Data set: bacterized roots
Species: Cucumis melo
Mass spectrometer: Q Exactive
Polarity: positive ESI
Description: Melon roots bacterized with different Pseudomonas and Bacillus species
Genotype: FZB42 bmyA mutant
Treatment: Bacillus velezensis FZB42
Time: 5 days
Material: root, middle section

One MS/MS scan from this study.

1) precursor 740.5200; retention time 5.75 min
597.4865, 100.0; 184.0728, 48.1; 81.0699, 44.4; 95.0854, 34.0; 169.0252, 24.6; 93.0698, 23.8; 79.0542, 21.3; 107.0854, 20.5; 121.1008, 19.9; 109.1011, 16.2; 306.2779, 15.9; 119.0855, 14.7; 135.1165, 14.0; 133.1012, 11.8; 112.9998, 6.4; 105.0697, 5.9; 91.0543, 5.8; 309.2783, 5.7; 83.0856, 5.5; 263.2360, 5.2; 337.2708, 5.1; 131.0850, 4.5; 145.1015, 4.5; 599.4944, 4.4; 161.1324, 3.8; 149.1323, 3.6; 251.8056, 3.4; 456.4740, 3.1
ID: C41H75NO8P+; most likely C41H74NO8P as [M+H]+. No structure assigned. Likely class: Glycerophospholipids.
Annotated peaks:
- 79.0542 C6H7+
- 81.0699 C6H9+
- 83.0856 C6H11+
- 91.0543 C7H7+
- 93.0698 C7H9+
- 95.0854 C7H11+
- 105.0697 C8H9+
- 107.0854 C8H11+
- 109.1011 C8H13+
- 112.9998 CH6O4P+
- 119.0855 C9H11+
- 121.1008 C9H13+
- 131.0850 C10H11+
- 133.1012 C10H13+
- 135.1165 C10H15+
- 145.1015 C11H13+
- 169.0252 C4H10O5P+
- 184.0728 C5H15NO4P+
- 263.2360 C18H31O+
- 306.2779 C20H36NO+
- 309.2783 C20H37O2+
